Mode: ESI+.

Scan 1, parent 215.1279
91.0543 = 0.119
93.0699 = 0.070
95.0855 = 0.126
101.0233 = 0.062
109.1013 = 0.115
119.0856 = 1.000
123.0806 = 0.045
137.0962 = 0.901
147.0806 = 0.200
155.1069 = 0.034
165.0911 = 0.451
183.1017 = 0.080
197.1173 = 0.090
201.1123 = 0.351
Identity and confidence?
The ion is C11H19O4+. Confidence 1.00. Retention time: 6.9 min.
Annotated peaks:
201.1123 = C10H17O4+ (loss of CH2)
197.1173 = C11H17O3+ (loss of H2O)
183.1017 = C10H15O3+ (loss of CH4O)
165.0911 = C10H13O2+ (loss of CH6O2)
147.0806 = C10H11O+ (loss of CH8O3)
137.0962 = C9H13O+ (loss of C2H6O3)
123.0806 = C8H11O+ (loss of C3H8O3)
119.0856 = C9H11+ (loss of C2H8O4)
109.1013 = C8H13+ (loss of C3H6O4)
101.0233 = C4H5O3+ (loss of C7H14O)
95.0855 = C7H11+ (loss of C4H8O4)
93.0699 = C7H9+ (loss of C4H10O4)
91.0543 = C7H7+ (loss of C4H12O4)

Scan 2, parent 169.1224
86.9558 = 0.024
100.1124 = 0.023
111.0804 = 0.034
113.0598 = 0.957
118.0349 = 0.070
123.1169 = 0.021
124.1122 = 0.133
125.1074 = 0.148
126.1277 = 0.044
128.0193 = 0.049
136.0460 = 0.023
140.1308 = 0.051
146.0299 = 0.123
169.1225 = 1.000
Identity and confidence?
Likely formula C10H16O2 ([M+H]+, ion C10H17O2+). Confidence 0.98. Retention time: 7.5 min.
Annotated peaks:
169.1225 = C10H17O2+ (precursor)
113.0598 = C6H9O2+ (loss of C4H8)

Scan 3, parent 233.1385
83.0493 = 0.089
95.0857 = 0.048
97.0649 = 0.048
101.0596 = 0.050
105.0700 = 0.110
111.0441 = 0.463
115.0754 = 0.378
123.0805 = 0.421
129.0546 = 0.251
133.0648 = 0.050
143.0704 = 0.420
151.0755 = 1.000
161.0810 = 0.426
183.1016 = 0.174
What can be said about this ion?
Likely formula C11H20O5 ([M+H]+, ion C11H21O5+). Likely class: Hydroxy acids and derivatives. Confidence 0.99. Retention time: 5.7 min.
Structure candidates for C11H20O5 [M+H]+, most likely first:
6-O-(4-hydroxybutyl) 1-O-methyl hexanedioate, COC(=O)CCCCC(=O)OCCCCO (15%)
7-(4-hydroxybutoxy)-7-oxoheptanoic acid, O=C(O)CCCCCC(=O)OCCCCO (9%)
7-(3-hydroxybutoxy)-7-oxoheptanoic acid, CC(O)CCOC(=O)CCCCCC(=O)O (4%)
not listed (72%)
Annotated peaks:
183.1016 = C10H15O3+ (loss of CH6O2)
161.0810 = C7H13O4+ (loss of C4H8O)
151.0755 = C9H11O2+ (loss of C2H10O3)
143.0704 = C7H11O3+ (loss of C4H10O2)
133.0648 = C9H9O+ (loss of C2H12O4)
129.0546 = C6H9O3+ (loss of C5H12O2)
123.0805 = C8H11O+ (loss of C3H10O4)
115.0754 = C6H11O2+ (loss of C5H10O3)
111.0441 = C6H7O2+ (loss of C5H14O3)
105.0700 = C8H9+ (loss of C3H12O5)
101.0596 = C5H9O2+ (loss of C6H12O3)
97.0649 = C6H9O+ (loss of C5H12O4)
95.0857 = C7H11+ (loss of C4H10O5)
83.0493 = C5H7O+ (loss of C6H14O4)

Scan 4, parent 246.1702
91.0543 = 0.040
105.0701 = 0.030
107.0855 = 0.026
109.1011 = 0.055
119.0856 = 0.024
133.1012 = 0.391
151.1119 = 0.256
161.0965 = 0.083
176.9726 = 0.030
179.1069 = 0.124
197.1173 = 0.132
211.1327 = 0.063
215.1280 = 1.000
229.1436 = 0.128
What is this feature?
The ion is C12H24NO4+. Confidence 1.00. Retention time: 8.1 min.
Annotated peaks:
229.1436 = C12H21O4+ (loss of NH3)
215.1280 = C11H19O4+ (loss of CH5N)
211.1327 = C12H19O3+ (loss of H2O + NH3)
197.1173 = C11H17O3+ (loss of CH7NO)
179.1069 = C11H15O2+ (loss of CH9NO2)
161.0965 = C11H13O+ (loss of CH11NO3)
151.1119 = C10H15O+ (loss of C2H9NO3)
133.1012 = C10H13+ (loss of C2H11NO4)
109.1011 = C8H13+ (loss of C4H11NO4)

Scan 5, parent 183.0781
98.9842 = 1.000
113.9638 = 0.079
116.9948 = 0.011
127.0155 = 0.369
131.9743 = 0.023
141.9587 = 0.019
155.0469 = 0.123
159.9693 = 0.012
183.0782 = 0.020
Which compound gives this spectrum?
Triethyl phosphate, CCOP(=O)(OCC)OCC; C6H15O4P, [M+H]+. No standard was run. Likely class: Organic phosphoric acids and derivatives. Confidence 0.98. Retention time: 5.4 min.
Structure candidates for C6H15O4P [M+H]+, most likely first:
Triethyl phosphate, CCOP(=O)(OCC)OCC (98%)
not listed (2%)
Annotated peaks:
183.0782 = C6H16O4P+ (precursor)
155.0469 = C4H12O4P+ (loss of C2H4)
127.0155 = C2H8O4P+ (loss of C4H8)
98.9842 = H4O4P+ (loss of C6H12)

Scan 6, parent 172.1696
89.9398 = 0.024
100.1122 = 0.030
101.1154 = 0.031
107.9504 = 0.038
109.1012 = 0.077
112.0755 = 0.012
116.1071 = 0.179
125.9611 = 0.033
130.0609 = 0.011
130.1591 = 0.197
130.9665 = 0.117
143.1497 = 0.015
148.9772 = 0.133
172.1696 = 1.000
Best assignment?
Likely formula C10H21NO ([M+H]+, ion C10H22NO+). Confidence 0.96. Retention time: 8.5 min.
Structure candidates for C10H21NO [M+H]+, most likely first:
N,N-Dibutylacetamide, CCCCN(CCCC)C(C)=O (12%)
not listed (88%)
Annotated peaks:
172.1696 = C10H22NO+ (precursor)
130.1591 = C8H20N+ (loss of C2H2O)
116.1071 = C6H14NO+ (loss of C4H8)
109.1012 = C8H13+ (loss of C2H9NO)
100.1122 = C6H14N+ (loss of C4H8O)

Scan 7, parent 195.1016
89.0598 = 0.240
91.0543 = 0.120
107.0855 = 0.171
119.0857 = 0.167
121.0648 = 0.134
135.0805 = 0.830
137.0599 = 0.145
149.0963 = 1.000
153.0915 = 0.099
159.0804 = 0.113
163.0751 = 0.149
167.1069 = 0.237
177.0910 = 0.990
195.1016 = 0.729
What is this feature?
Likely formula C11H14O3 ([M+H]+, ion C11H15O3+). Confidence 0.89. Retention time: 8.1 min.
Annotated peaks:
195.1016 = C11H15O3+ (precursor)
177.0910 = C11H13O2+ (loss of H2O)
167.1069 = C10H15O2+ (loss of CO)
163.0751 = C10H11O2+ (loss of CH4O)
159.0804 = C11H11O+ (loss of 2 H2O)
153.0915 = C9H13O2+ (loss of C2H2O)
149.0963 = C10H13O+ (loss of CH2O2)
137.0599 = C8H9O2+ (loss of C3H6O)
135.0805 = C9H11O+ (loss of C2H4O2)
121.0648 = C8H9O+ (loss of C3H6O2)
119.0857 = C9H11+ (loss of C2H4O3)
107.0855 = C8H11+ (loss of C3H4O3)
91.0543 = C7H7+ (loss of C4H8O3)

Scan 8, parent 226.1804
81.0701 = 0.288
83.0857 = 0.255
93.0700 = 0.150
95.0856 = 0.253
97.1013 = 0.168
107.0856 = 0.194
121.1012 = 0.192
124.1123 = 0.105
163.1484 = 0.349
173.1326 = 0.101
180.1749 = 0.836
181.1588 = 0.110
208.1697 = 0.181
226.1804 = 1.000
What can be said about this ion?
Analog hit: Brassylic acid | O=C(O)CCCCCCCCCCCC(=O)O | [M+H-H2O]+ | delta -0.9840 | +HN -O. 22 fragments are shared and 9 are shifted. Ion formula C13H24NO2+. The scaffold is a hypothesis. Retention time: 7.4 min.
Annotated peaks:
226.1804 = C13H24NO2+ (precursor)
208.1697 = C13H22NO+ (loss of H2O)
181.1588 = C12H21O+ (loss of CH3NO)
180.1749 = C12H22N+ (loss of CH2O2)
173.1326 = C13H17+ (loss of 2 H2O + NH3)
163.1484 = C12H19+ (loss of CH5NO2)
124.1123 = C8H14N+ (loss of C5H10O2)
121.1012 = C9H13+ (loss of C4H11NO2)
107.0856 = C8H11+ (loss of C5H13NO2)
97.1013 = C7H13+ (loss of C6H11NO2)
95.0856 = C7H11+ (loss of C6H13NO2)
93.0700 = C7H9+ (loss of C6H15NO2)
83.0857 = C6H11+ (loss of C7H13NO2)
81.0701 = C6H9+ (loss of C7H15NO2)

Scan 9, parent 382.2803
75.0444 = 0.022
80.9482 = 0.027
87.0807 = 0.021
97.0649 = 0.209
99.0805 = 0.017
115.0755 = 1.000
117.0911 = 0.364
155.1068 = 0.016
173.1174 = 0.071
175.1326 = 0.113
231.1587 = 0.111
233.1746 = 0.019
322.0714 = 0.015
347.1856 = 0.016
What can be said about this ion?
Likely formula C18H36O7 ([M+NH4]+, ion C18H40NO7+). Likely class: Organooxygen compounds. Confidence 0.99. Retention time: 6.5 min.
Structure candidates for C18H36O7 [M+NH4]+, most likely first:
CC(O)COC(C)COC(C)COC(C)COC(C)COCC1CO1 (in silico) (7%)
CC(O)COC(C)COCC(C)OCC(C)OCC1COC(C)(C)O1 (4%)
CC(=O)COCC(C)OCC(C)OCC(C)OCC(C)OCC(C)O (in silico) (3%)
not listed (86%)
Annotated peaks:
175.1326 = C9H19O3+
173.1174 = C9H17O3+
117.0911 = C6H13O2+
115.0755 = C6H11O2+
97.0649 = C6H9O+

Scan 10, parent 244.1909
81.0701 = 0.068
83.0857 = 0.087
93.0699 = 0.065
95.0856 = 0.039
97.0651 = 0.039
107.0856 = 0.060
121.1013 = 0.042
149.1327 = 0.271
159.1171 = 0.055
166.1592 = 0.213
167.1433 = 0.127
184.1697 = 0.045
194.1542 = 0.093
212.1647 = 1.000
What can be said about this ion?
Likely formula C13H25NO3 ([M+H]+, ion C13H26NO3+). Confidence 1.00. Retention time: 8.4 min.
Annotated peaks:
212.1647 = C12H22NO2+ (loss of CH4O)
194.1542 = C12H20NO+ (loss of CH6O2)
184.1697 = C11H22NO+ (loss of C2H4O2)
167.1433 = C11H19O+ (loss of C2H7NO2)
166.1592 = C11H20N+ (loss of C2H6O3)
159.1171 = C12H15+ (loss of CH11NO3)
149.1327 = C11H17+ (loss of C2H9NO3)
121.1013 = C9H13+ (loss of C4H13NO3)
107.0856 = C8H11+ (loss of C5H15NO3)
93.0699 = C7H9+ (loss of C6H17NO3)
83.0857 = C6H11+ (loss of C7H15NO3)
81.0701 = C6H9+ (loss of C7H17NO3)

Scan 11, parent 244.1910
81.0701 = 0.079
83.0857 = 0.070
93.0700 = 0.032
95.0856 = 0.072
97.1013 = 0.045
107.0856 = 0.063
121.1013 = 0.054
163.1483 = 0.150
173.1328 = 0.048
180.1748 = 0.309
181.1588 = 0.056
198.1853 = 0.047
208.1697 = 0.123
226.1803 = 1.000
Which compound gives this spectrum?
Likely formula C13H25NO3 ([M+H]+, ion C13H26NO3+). Confidence 0.99. Retention time: 7.4 min.
Structure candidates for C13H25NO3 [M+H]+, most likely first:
13-amino-13-oxotridecanoic acid, NC(=O)CCCCCCCCCCCC(=O)O (in silico) (21%)
not listed (79%)
Annotated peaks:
226.1803 = C13H24NO2+ (loss of H2O)
208.1697 = C13H22NO+ (loss of 2 H2O)
198.1853 = C12H24NO+ (loss of CH2O2)
181.1588 = C12H21O+ (loss of CH5NO2)
180.1748 = C12H22N+ (loss of CH2O2 + H2O)
173.1328 = C13H17+ (loss of H9NO3)
163.1483 = C12H19+ (loss of CH7NO3)
121.1013 = C9H13+ (loss of C4H13NO3)
107.0856 = C8H11+ (loss of C5H15NO3)
97.1013 = C7H13+ (loss of C6H13NO3)
95.0856 = C7H11+ (loss of C6H15NO3)
83.0857 = C6H11+ (loss of C7H15NO3)
81.0701 = C6H9+ (loss of C7H17NO3)

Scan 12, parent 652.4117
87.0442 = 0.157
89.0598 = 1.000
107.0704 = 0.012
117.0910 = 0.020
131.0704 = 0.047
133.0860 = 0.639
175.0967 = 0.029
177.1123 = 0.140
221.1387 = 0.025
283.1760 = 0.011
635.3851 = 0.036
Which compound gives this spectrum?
C28H58O15, [M+NH4]+: HO-PEG14-OH or an isomer (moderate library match). C(COCCOCCOCCOCCOCCOCCOCCOCCO)OCCOCCOCCOCCOCCO. Retention time: 4.8 min.
Annotated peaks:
635.3851 = C28H59O15+ (loss of NH3)
221.1387 = C10H21O5+
177.1123 = C8H17O4+
175.0967 = C8H15O4+
133.0860 = C6H13O3+
131.0704 = C6H11O3+
117.0910 = C6H13O2+
89.0598 = C4H9O2+
87.0442 = C4H7O2+

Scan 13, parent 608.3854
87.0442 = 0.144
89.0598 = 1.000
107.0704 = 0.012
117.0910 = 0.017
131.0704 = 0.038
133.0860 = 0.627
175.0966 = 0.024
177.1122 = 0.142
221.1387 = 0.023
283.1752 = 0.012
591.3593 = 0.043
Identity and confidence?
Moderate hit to HO-PEG13-OH, OCCOCCOCCOCCOCCOCCOCCOCCOCCOCCOCCOCCOCCO; C26H54O14 as [M+NH4]+. The formula is firmer than the structure. Retention time: 4.6 min.
Annotated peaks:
221.1387 = C10H21O5+
177.1122 = C8H17O4+
133.0860 = C6H13O3+
117.0910 = C6H13O2+
89.0598 = C4H9O2+
87.0442 = C4H7O2+

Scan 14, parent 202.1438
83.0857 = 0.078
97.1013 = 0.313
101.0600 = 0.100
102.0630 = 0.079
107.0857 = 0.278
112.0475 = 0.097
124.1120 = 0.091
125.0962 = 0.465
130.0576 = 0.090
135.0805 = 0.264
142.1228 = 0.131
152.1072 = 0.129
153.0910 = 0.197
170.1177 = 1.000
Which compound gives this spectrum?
Likely formula C10H19NO3 ([M+H]+, ion C10H20NO3+). Likely class: Fatty Acyls. Confidence 0.97. Retention time: 5.7 min.
Structure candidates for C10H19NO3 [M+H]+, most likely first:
methyl 9-amino-9-oxononanoate, COC(=O)CCCCCCCC(N)=O (42%)
10-amino-10-oxodecanoic acid, NC(=O)CCCCCCCCC(=O)O (3%)
8-amino-3,6-dimethyl-8-oxooctanoic acid, CC(CCC(C)CC(=O)O)CC(N)=O (3%)
not listed (52%)
Annotated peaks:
170.1177 = C9H16NO2+ (loss of CH4O)
153.0910 = C9H13O2+ (loss of CH7NO)
152.1072 = C9H14NO+ (loss of CH6O2)
142.1228 = C8H16NO+ (loss of C2H4O2)
135.0805 = C9H11O+ (loss of CH9NO2)
125.0962 = C8H13O+ (loss of C2H7NO2)
124.1120 = C8H14N+ (loss of C2H6O3)
107.0857 = C8H11+ (loss of C2H9NO3)
101.0600 = C5H9O2+ (loss of C5H11NO)
97.1013 = C7H13+ (loss of C3H7NO3)
83.0857 = C6H11+ (loss of C4H9NO3)

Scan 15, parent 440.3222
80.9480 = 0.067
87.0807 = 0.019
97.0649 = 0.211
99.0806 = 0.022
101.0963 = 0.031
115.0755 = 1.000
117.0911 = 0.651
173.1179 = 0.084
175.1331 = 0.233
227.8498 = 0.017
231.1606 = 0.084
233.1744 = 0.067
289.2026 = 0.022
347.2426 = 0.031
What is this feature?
Likely formula C21H42O8 ([M+NH4]+, ion C21H46NO8+). Likely class: Organooxygen compounds. Confidence 0.98. Retention time: 7.4 min.
Structure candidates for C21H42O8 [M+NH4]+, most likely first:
CC(O)COC(C)COC(C)COC(C)COC(C)COC(C)COCC1CO1 (in silico) (13%)
not listed (87%)
Annotated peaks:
233.1744 = C12H25O4+
175.1331 = C9H19O3+
173.1179 = C9H17O3+
117.0911 = C6H13O2+
115.0755 = C6H11O2+
97.0649 = C6H9O+

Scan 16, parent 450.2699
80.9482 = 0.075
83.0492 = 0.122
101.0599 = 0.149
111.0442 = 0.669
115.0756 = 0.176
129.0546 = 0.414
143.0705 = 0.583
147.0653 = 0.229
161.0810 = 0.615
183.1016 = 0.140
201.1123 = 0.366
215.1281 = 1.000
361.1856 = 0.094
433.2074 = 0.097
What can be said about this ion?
Likely formula C21H36O9 ([M+NH4]+, ion C21H40NO9+). Confidence 0.98. Retention time: 6.7 min.
Annotated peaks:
361.1856 = C17H29O8+ (loss of C4H11NO)
215.1281 = C11H19O4+
201.1123 = C10H17O4+
183.1016 = C10H15O3+
161.0810 = C7H13O4+
147.0653 = C6H11O4+
143.0705 = C7H11O3+
129.0546 = C6H9O3+
115.0756 = C6H11O2+
111.0442 = C6H7O2+
101.0599 = C5H9O2+
83.0492 = C5H7O+

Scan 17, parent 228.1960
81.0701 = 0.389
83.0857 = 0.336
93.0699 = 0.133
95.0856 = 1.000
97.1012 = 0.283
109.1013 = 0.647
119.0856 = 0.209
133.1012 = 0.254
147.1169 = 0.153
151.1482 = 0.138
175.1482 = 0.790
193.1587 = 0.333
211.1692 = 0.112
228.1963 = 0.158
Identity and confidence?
The ion is C13H26NO2+. Likely class: Fatty Acyls. Confidence 1.00. Retention time: 8.3 min.
Annotated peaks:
228.1963 = C13H26NO2+ (precursor)
211.1692 = C13H23O2+ (loss of NH3)
193.1587 = C13H21O+ (loss of H2O + NH3)
175.1482 = C13H19+ (loss of 2 H2O + NH3)
151.1482 = C11H19+ (loss of C2H7NO2)
147.1169 = C11H15+ (loss of C2H11NO2)
133.1012 = C10H13+ (loss of C3H13NO2)
119.0856 = C9H11+ (loss of C4H15NO2)
109.1013 = C8H13+ (loss of C5H13NO2)
97.1012 = C7H13+ (loss of C6H13NO2)
95.0856 = C7H11+ (loss of C6H15NO2)
93.0699 = C7H9+ (loss of C6H17NO2)
83.0857 = C6H11+ (loss of C7H15NO2)
81.0701 = C6H9+ (loss of C7H17NO2)

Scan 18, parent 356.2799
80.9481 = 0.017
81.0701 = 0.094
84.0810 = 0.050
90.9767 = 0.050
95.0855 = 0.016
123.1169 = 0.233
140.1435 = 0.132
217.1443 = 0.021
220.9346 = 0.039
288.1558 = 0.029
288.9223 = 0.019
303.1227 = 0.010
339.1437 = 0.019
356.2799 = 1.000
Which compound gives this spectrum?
Likely formula C20H37NO4 ([M+H]+, ion C20H38NO4+). Likely class: Fatty Acyls. Confidence 0.95. Retention time: 7.4 min.
Structure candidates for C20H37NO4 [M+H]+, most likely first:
COC(=O)CCCCCCCCC(=O)OC1CC(C)(C)NC(C)(C)C1 (in silico) (20%)
not listed (80%)
Annotated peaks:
356.2799 = C20H38NO4+ (precursor)
217.1443 = C11H21O4+ (loss of C9H17N)
140.1435 = C9H18N+
123.1169 = C9H15+
95.0855 = C7H11+
84.0810 = C5H10N+
81.0701 = C6H9+

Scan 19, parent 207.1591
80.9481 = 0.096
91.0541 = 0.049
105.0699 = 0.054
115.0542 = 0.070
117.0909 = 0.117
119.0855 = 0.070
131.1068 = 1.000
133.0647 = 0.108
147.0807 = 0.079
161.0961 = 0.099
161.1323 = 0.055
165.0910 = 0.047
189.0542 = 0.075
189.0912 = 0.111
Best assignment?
Likely formula C10H22O4 ([M+H]+, ion C10H23O4+). Likely class: Organooxygen compounds. Confidence 0.94. Retention time: 4.7 min.
Structure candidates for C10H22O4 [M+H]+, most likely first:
COCC(C)OCC(C)OCC(C)O (16%)
3-[3-(3-methoxypropoxy)propoxy]propan-1-ol, COCCCOCCCOCCCO (4%)
not listed (80%)
Annotated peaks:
131.1068 = C7H15O2+ (loss of C3H8O2)
119.0855 = C9H11+ (loss of CH12O4)
117.0909 = C6H13O2+ (loss of C4H10O2)
105.0699 = C8H9+ (loss of C2H14O4)
91.0541 = C7H7+ (loss of C3H16O4)

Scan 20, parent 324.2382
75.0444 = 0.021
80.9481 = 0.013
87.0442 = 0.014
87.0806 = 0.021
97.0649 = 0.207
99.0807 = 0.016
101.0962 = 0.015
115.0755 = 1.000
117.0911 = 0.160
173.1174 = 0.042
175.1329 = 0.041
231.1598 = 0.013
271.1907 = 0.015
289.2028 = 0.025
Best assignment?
Likely formula C15H30O6 ([M+NH4]+, ion C15H34NO6+). Confidence 0.99. Retention time: 5.6 min.
Annotated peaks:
175.1329 = C9H19O3+ (loss of C6H15NO3)
173.1174 = C9H17O3+ (loss of C6H17NO3)
117.0911 = C6H13O2+
115.0755 = C6H11O2+
97.0649 = C6H9O+

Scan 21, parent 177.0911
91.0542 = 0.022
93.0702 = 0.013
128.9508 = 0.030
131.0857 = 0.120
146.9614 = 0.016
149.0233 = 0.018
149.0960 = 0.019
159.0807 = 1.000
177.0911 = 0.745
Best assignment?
The ion is C11H13O2+. Confidence 1.00. Retention time: 8.0 min.
Annotated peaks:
177.0911 = C11H13O2+ (precursor)
159.0807 = C11H11O+ (loss of H2O)
131.0857 = C10H11+ (loss of CH2O2)

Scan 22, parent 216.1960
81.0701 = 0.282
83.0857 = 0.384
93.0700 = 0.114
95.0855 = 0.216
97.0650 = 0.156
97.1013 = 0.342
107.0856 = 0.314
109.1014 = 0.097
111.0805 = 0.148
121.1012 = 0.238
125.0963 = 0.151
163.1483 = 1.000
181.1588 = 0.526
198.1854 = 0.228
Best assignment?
The ion is C12H26NO2+. Confidence 1.00. Retention time: 6.8 min.
Annotated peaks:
198.1854 = C12H24NO+ (loss of H2O)
181.1588 = C12H21O+ (loss of H2O + NH3)
163.1483 = C12H19+ (loss of 2 H2O + NH3)
121.1012 = C9H13+ (loss of C3H13NO2)
111.0805 = C7H11O+ (loss of C5H15NO)
109.1014 = C8H13+ (loss of C4H13NO2)
107.0856 = C8H11+ (loss of C4H15NO2)
97.1013 = C7H13+ (loss of C5H13NO2)
97.0650 = C6H9O+ (loss of C6H17NO)
95.0855 = C7H11+ (loss of C5H15NO2)
93.0700 = C7H9+ (loss of C5H17NO2)
83.0857 = C6H11+ (loss of C6H15NO2)
81.0701 = C6H9+ (loss of C6H17NO2)

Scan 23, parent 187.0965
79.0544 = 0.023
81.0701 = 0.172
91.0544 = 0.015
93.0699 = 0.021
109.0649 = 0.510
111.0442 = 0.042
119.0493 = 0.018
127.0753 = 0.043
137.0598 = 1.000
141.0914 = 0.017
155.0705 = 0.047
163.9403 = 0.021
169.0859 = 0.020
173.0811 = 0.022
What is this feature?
The ion is C9H15O4+. Possibly formed in the source. Confidence 1.00. Retention time: 4.8 min.
Annotated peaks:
155.0705 = C8H11O3+ (loss of CH4O)
137.0598 = C8H9O2+ (loss of CH6O2)
127.0753 = C7H11O2+ (loss of C2H4O2)
111.0442 = C6H7O2+ (loss of C3H8O2)
109.0649 = C7H9O+ (loss of C2H6O3)
81.0701 = C6H9+ (loss of C3H6O4)

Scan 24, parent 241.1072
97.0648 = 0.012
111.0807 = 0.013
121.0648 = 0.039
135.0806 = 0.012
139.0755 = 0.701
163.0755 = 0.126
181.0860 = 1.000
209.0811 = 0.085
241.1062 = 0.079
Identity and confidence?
Tentative composition C12H17O5+. Confidence 0.61. Retention time: 4.7 min.
Annotated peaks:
241.1062 = C12H17O5+ (precursor)
209.0811 = C11H13O4+ (loss of CH4O)
181.0860 = C10H13O3+ (loss of C2H4O2)
163.0755 = C10H11O2+ (loss of C2H6O3)
139.0755 = C8H11O2+ (loss of C4H6O3)

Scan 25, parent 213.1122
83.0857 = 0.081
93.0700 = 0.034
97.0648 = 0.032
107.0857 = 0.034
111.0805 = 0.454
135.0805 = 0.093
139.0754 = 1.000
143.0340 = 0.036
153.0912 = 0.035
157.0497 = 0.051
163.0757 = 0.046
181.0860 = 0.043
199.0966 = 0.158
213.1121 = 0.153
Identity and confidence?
The ion is C11H17O4+. Confidence 0.99. Retention time: 6.8 min.
Annotated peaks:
213.1121 = C11H17O4+ (precursor)
199.0966 = C10H15O4+ (loss of CH2)
181.0860 = C10H13O3+ (loss of CH4O)
163.0757 = C10H11O2+ (loss of CH6O2)
157.0497 = C7H9O4+ (loss of C4H8)
139.0754 = C8H11O2+ (loss of C3H6O2)
135.0805 = C9H11O+ (loss of C2H6O3)
111.0805 = C7H11O+ (loss of C4H6O3)
83.0857 = C6H11+ (loss of C5H6O4)

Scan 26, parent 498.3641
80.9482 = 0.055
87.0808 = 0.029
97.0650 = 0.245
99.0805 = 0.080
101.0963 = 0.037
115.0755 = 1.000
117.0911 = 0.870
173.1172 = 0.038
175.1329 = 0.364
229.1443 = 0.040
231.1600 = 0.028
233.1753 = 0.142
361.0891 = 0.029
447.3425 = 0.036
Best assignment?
Likely formula C24H48O9 ([M+NH4]+, ion C24H52NO9+). Confidence 0.92. Retention time: 8.2 min.
Annotated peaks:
233.1753 = C12H25O4+
175.1329 = C9H19O3+
117.0911 = C6H13O2+
115.0755 = C6H11O2+
99.0805 = C6H11O+
97.0650 = C6H9O+

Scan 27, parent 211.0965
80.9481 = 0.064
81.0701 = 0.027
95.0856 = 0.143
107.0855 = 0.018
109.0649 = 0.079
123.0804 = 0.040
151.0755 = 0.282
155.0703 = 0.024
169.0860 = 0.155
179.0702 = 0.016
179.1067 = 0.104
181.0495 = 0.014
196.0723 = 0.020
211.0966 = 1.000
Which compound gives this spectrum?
Likely formula C11H14O4 ([M+H]+, ion C11H15O4+). Confidence 0.77. Retention time: 7.9 min.
Annotated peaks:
211.0966 = C11H15O4+ (precursor)
181.0495 = C9H9O4+ (loss of C2H6)
179.0702 = C10H11O3+ (loss of CH4O)
169.0860 = C9H13O3+ (loss of C2H2O)
155.0703 = C8H11O3+ (loss of C3H4O)
151.0755 = C9H11O2+ (loss of C2H4O2)
123.0804 = C8H11O+ (loss of C3H4O3)
109.0649 = C7H9O+ (loss of C4H6O3)
107.0855 = C8H11+ (loss of C3H4O4)
95.0856 = C7H11+ (loss of C4H4O4)
81.0701 = C6H9+ (loss of C5H6O4)

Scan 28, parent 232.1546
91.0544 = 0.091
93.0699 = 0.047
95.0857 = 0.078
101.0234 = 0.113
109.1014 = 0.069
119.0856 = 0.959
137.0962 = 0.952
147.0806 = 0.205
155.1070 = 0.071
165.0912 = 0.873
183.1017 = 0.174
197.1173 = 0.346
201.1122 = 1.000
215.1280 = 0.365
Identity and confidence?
The ion is C11H22NO4+. Confidence 1.00. Retention time: 7.0 min.
Annotated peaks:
215.1280 = C11H19O4+ (loss of NH3)
201.1122 = C10H17O4+ (loss of CH5N)
197.1173 = C11H17O3+ (loss of H2O + NH3)
183.1017 = C10H15O3+ (loss of CH7NO)
165.0912 = C10H13O2+ (loss of CH9NO2)
155.1070 = C9H15O2+ (loss of C2H7NO2)
147.0806 = C10H11O+ (loss of CH11NO3)
137.0962 = C9H13O+ (loss of C2H9NO3)
119.0856 = C9H11+ (loss of C2H11NO4)
109.1014 = C8H13+ (loss of C3H9NO4)
101.0234 = C4H5O3+ (loss of C7H17NO)
95.0857 = C7H11+ (loss of C4H11NO4)
93.0699 = C7H9+ (loss of C4H13NO4)
91.0544 = C7H7+ (loss of C4H15NO4)

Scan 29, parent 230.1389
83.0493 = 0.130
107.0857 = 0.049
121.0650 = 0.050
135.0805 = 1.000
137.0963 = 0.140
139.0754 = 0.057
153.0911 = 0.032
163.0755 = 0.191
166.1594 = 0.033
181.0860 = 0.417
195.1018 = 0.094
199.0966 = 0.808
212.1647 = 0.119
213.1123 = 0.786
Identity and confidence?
The ion is C11H20NO4+. Confidence 1.00. Retention time: 6.7 min.
Annotated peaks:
213.1123 = C11H17O4+ (loss of NH3)
199.0966 = C10H15O4+ (loss of CH5N)
195.1018 = C11H15O3+ (loss of H2O + NH3)
181.0860 = C10H13O3+ (loss of CH7NO)
163.0755 = C10H11O2+ (loss of CH9NO2)
139.0754 = C8H11O2+ (loss of C3H9NO2)
137.0963 = C9H13O+ (loss of C2H7NO3)
135.0805 = C9H11O+ (loss of C2H9NO3)
121.0650 = C8H9O+ (loss of C3H11NO3)
107.0857 = C8H11+ (loss of C3H9NO4)
83.0493 = C5H7O+ (loss of C6H13NO3)

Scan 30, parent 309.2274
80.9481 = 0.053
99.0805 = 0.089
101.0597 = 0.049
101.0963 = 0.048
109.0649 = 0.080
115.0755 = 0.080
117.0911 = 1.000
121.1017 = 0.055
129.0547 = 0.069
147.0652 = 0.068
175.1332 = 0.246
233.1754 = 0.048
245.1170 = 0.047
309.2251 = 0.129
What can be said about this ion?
Likely formula C15H32O6 ([M+H]+, ion C15H33O6+). Likely class: Organooxygen compounds. Confidence 0.94. Retention time: 5.8 min.
Structure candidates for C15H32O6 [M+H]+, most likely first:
PPG (5), CC(O)COC(C)COC(C)COC(C)COC(C)CO (19%)
OCCCOCCCOCCCOCCCOCCCO (10%)
CC(O)COCC(C)OC(C)COCC(C)OC(C)CO (8%)
CC(O)COC(C)COCC(C)OCC(C)OCC(C)O (5%)
CC(O)COCC(C)OCC(C)OCC(C)OCC(C)O (in silico) (3%)
not listed (55%)
Annotated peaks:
309.2251 = C15H33O6+ (precursor)
233.1754 = C12H25O4+ (loss of C3H8O2)
175.1332 = C9H19O3+ (loss of C6H14O3)
147.0652 = C6H11O4+ (loss of C9H22O2)
129.0547 = C6H9O3+ (loss of C9H24O3)
121.1017 = C9H13+ (loss of C6H20O6)
117.0911 = C6H13O2+ (loss of C9H20O4)
115.0755 = C6H11O2+ (loss of C9H22O4)
109.0649 = C7H9O+
101.0963 = C6H13O+
101.0597 = C5H9O2+
99.0805 = C6H11O+

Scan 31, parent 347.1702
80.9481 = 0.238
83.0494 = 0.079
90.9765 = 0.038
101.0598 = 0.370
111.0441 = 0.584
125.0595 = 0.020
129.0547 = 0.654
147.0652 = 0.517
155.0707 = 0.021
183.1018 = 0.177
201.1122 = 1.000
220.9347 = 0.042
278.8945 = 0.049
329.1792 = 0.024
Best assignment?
Likely formula C16H26O8 ([M+H]+, ion C16H27O8+). Confidence 0.91. Retention time: 7.9 min.
Structure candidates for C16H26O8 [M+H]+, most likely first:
6-[4-(5-carboxypentanoyloxy)butoxy]-6-oxohexanoic acid, O=C(O)CCCCC(=O)OCCCCOC(=O)CCCCC(=O)O (42%)
6-[3-(5-carboxypentanoyloxy)butoxy]-6-oxohexanoic acid, CC(CCOC(=O)CCCCC(=O)O)OC(=O)CCCCC(=O)O (15%)
CC(COC(=O)CCCCC(=O)O)COC(=O)CCCCC(=O)O (5%)
not listed (38%)
Annotated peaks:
201.1122 = C10H17O4+ (loss of C6H10O4)
183.1018 = C10H15O3+ (loss of C6H12O5)
147.0652 = C6H11O4+
129.0547 = C6H9O3+
111.0441 = C6H7O2+
101.0598 = C5H9O2+
83.0494 = C5H7O+

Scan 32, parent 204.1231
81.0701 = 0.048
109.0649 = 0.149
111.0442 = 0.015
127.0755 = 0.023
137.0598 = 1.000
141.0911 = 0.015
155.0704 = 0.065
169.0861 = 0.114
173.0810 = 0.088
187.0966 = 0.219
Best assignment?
The ion is C9H18NO4+. Confidence 1.00. Retention time: 4.8 min.
Annotated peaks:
187.0966 = C9H15O4+ (loss of NH3)
173.0810 = C8H13O4+ (loss of CH5N)
169.0861 = C9H13O3+ (loss of H2O + NH3)
155.0704 = C8H11O3+ (loss of CH7NO)
137.0598 = C8H9O2+ (loss of CH9NO2)
109.0649 = C7H9O+ (loss of C2H9NO3)
81.0701 = C6H9+ (loss of C3H9NO4)

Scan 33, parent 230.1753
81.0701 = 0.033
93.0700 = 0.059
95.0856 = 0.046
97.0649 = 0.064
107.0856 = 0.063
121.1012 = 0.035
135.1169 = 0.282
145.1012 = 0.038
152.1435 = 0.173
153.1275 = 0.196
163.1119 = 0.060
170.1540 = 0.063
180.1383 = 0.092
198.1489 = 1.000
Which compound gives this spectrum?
Likely formula C12H23NO3 ([M+H]+, ion C12H24NO3+). Likely class: Fatty Acyls. Confidence 1.00. Retention time: 7.5 min.
Annotated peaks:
198.1489 = C11H20NO2+ (loss of CH4O)
180.1383 = C11H18NO+ (loss of CH6O2)
170.1540 = C10H20NO+ (loss of C2H4O2)
163.1119 = C11H15O+ (loss of CH9NO2)
153.1275 = C10H17O+ (loss of C2H7NO2)
152.1435 = C10H18N+ (loss of C2H6O3)
135.1169 = C10H15+ (loss of C2H9NO3)
107.0856 = C8H11+ (loss of C4H13NO3)
97.0649 = C6H9O+ (loss of C6H15NO2)
95.0856 = C7H11+ (loss of C5H13NO3)
93.0700 = C7H9+ (loss of C5H15NO3)

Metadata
Source given for the study: environmental samples
Instrument: Q Exactive
Study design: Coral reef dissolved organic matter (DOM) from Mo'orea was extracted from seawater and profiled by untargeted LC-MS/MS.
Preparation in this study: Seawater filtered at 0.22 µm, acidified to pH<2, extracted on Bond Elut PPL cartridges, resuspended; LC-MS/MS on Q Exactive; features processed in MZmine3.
Material: seawater DOM (PPL extract)
Method: Q Exactive LC-MS/MS, PPL extract
Setting: coral reef, Mo'orea
Project: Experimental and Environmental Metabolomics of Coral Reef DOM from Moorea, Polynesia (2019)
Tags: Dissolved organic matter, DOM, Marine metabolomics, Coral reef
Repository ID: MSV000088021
